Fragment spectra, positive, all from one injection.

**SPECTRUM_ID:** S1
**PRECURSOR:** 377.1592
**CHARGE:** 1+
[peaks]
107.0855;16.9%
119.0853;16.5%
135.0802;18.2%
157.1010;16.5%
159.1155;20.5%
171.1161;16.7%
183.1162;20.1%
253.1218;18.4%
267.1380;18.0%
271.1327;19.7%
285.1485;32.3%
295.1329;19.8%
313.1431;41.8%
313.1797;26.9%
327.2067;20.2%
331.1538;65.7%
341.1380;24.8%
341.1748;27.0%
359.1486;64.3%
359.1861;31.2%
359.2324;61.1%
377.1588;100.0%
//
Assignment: Composition C20H25O7+; not identified further. Retention 383 s.
Peaks:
107.0855 C8H11+
119.0853 C9H11+
135.0802 C9H11O+
157.1010 C12H13+
171.1161 C13H15+
183.1162 C14H15+
253.1218 C17H17O2+
267.1380 C18H19O2+
271.1327 C17H19O3+
285.1485 C18H21O3+ loss of C2H4O4
295.1329 C19H19O3+ loss of CH6O4
313.1431 C19H21O4+ loss of CH2O2 + H2O
331.1538 C19H23O5+ loss of CH2O2
341.1380 C20H21O5+ loss of 2 H2O
359.1486 C20H23O6+ loss of H2O
377.1588 C20H25O7+ (precursor)

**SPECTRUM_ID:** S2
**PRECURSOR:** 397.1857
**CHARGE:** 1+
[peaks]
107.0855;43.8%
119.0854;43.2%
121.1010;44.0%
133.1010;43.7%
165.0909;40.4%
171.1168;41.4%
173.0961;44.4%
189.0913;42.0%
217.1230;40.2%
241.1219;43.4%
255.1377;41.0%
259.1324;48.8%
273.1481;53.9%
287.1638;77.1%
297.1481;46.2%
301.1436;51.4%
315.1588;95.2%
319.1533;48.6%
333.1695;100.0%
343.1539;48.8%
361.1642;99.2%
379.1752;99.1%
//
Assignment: Likely formula C20H28O8 ([M+H]+, ion C20H29O8+). Retention 383 s.
Peaks:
107.0855 C8H11+
119.0854 C9H11+
121.1010 C9H13+
133.1010 C10H13+
165.0909 C10H13O2+
171.1168 C13H15+
173.0961 C12H13O+
189.0913 C12H13O2+
217.1230 C14H17O2+
255.1377 C17H19O2+
259.1324 C16H19O3+
273.1481 C17H21O3+
287.1638 C18H23O3+
297.1481 C19H21O3+
301.1436 C18H21O4+ loss of C2H8O4
315.1588 C19H23O4+ loss of CH6O4
319.1533 C18H23O5+ loss of C2H6O3
333.1695 C19H25O5+ loss of CH2O2 + H2O
343.1539 C20H23O5+ loss of 3 H2O
361.1642 C20H25O6+ loss of 2 H2O
379.1752 C20H27O7+ loss of H2O

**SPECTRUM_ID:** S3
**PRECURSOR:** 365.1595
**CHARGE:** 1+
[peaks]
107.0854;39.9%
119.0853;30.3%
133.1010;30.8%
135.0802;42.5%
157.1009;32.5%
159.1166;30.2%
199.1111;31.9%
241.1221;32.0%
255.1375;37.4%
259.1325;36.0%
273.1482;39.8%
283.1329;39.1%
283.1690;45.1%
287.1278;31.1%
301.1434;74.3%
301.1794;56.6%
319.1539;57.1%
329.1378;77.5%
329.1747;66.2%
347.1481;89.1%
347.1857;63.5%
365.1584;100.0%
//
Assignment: Likely formula C19H24O7 ([M+H]+, ion C19H25O7+). Retention 385 s.
Peaks:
107.0854 C8H11+
119.0853 C9H11+
133.1010 C10H13+
135.0802 C9H11O+
157.1009 C12H13+
159.1166 C12H15+
199.1111 C14H15O+
241.1221 C16H17O2+
255.1375 C17H19O2+
259.1325 C16H19O3+
273.1482 C17H21O3+ loss of C2H4O4
283.1329 C18H19O3+ loss of CH6O4
287.1278 C17H19O4+ loss of C2H6O3
301.1434 C18H21O4+ loss of CH2O2 + H2O
319.1539 C18H23O5+ loss of CH2O2
329.1378 C19H21O5+ loss of 2 H2O
347.1481 C19H23O6+ loss of H2O
365.1584 C19H25O7+ (precursor)

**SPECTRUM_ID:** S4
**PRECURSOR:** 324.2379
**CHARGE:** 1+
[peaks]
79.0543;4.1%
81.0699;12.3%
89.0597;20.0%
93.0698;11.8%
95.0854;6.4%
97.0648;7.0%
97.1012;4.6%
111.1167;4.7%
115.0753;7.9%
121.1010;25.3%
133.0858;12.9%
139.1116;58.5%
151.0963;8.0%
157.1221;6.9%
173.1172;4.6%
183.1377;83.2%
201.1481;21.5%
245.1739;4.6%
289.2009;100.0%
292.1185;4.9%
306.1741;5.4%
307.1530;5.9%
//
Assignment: Likely formula C15H30O6 ([M+NH4]+, ion C15H34NO6+). Retention 387 s.
Structure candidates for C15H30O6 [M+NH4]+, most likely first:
O=C(CCCCCCCCO)OCCOCCOCCO (in silico) 0.07
O=C(O)CCCCCCCCOCCOCCOCCO (in silico) 0.03
something else 0.90
Peaks:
79.0543 C6H7+
81.0699 C6H9+
89.0597 C4H9O2+
93.0698 C7H9+
95.0854 C7H11+
97.0648 C6H9O+
97.1012 C7H13+
111.1167 C8H15+
115.0753 C6H11O2+
121.1010 C9H13+
133.0858 C6H13O3+
139.1116 C9H15O+
151.0963 C6H15O4+
157.1221 C9H17O2+
173.1172 C9H17O3+
245.1739 C13H25O4+ loss of C2H9NO2
289.2009 C15H29O5+ loss of H2O + NH3

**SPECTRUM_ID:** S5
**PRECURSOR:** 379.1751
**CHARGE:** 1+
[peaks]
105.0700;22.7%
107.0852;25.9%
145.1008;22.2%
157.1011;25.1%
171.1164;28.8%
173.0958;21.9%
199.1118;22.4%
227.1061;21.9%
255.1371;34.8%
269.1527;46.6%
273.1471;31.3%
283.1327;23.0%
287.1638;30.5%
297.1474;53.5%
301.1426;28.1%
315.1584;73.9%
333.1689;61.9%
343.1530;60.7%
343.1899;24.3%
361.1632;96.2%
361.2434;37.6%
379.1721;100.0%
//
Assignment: Not annotated. Retention 388 s.

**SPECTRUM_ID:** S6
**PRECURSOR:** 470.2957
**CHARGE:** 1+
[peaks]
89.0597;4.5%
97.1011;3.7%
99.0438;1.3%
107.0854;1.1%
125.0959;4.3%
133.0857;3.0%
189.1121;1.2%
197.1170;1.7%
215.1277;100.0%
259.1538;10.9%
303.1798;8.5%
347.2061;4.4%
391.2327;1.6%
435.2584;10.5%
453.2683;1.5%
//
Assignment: Likely formula C21H40O10 ([M+NH4]+, ion C21H44NO10+). Retention 389 s.
Structure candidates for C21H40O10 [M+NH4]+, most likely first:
O=C(O)CCCCCCCC(=O)OCCOCCOCCOCCOCCOCCO (in silico) 0.21
something else 0.79
Peaks:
89.0597 C4H9O2+
125.0959 C8H13O+
215.1277 C11H19O4+
435.2584 C21H39O9+ loss of H2O + NH3

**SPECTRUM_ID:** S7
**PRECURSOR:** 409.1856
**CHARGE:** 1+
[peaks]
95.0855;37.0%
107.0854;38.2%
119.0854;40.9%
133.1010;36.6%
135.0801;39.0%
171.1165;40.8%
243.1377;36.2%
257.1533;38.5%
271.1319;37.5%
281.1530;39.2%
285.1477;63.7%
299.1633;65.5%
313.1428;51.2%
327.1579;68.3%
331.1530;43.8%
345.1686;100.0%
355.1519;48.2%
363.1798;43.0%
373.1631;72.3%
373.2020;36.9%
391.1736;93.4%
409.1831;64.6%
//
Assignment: Likely formula C21H28O8 ([M+H]+, ion C21H29O8+). Likely class: Prenol lipids. Retention 390 s.
Peaks:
95.0855 C7H11+
107.0854 C8H11+
119.0854 C9H11+
133.1010 C10H13+
135.0801 C9H11O+
171.1165 C13H15+
243.1377 C16H19O2+
257.1533 C17H21O2+
271.1319 C17H19O3+
281.1530 C19H21O2+
285.1477 C18H21O3+
299.1633 C19H23O3+
313.1428 C19H21O4+ loss of C2H8O4
327.1579 C20H23O4+ loss of CH6O4
331.1530 C19H23O5+ loss of C2H6O3
345.1686 C20H25O5+ loss of CH2O2 + H2O
363.1798 C20H27O6+ loss of CH2O2
373.1631 C21H25O6+ loss of 2 H2O
391.1736 C21H27O7+ loss of H2O
409.1831 C21H29O8+ (precursor)

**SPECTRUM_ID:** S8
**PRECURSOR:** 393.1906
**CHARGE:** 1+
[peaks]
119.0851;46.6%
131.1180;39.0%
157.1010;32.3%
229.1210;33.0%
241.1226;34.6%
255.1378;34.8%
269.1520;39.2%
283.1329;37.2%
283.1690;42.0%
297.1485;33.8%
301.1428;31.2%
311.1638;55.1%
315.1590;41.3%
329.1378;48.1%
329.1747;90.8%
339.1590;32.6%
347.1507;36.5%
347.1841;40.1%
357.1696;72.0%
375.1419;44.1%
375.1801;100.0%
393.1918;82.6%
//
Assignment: Likely formula C21H28O7 ([M+H]+, ion C21H29O7+). Likely class: Prenol lipids. Retention 390 s.
Peaks:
119.0851 C9H11+
157.1010 C12H13+
241.1226 C16H17O2+
255.1378 C17H19O2+
283.1329 C18H19O3+
283.1690 C19H23O2+
297.1485 C19H21O3+ loss of C2H8O4
301.1428 C18H21O4+ loss of C3H8O3
311.1638 C20H23O3+ loss of CH6O4
315.1590 C19H23O4+ loss of C2H6O3
329.1378 C19H21O5+ loss of C2H8O2
329.1747 C20H25O4+ loss of CH2O2 + H2O
339.1590 C21H23O4+ loss of 3 H2O
347.1841 C20H27O5+ loss of CH2O2
357.1696 C21H25O5+ loss of 2 H2O
375.1801 C21H27O6+ loss of H2O
393.1918 C21H29O7+ (precursor)

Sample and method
Source given for the study: environmental samples
Mass spectrometer: Q Exactive
Preparation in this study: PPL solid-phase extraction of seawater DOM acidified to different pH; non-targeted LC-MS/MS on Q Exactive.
Extract: PPL solid-phase extraction at pH 5
Setting: coastal pier, seawater
Treatment: sample pH 5 before extraction
Material: seawater dissolved organic matter
Study: Non-targted LC-MS/MS of SIO Pier DOM samples pH-opti
Accession: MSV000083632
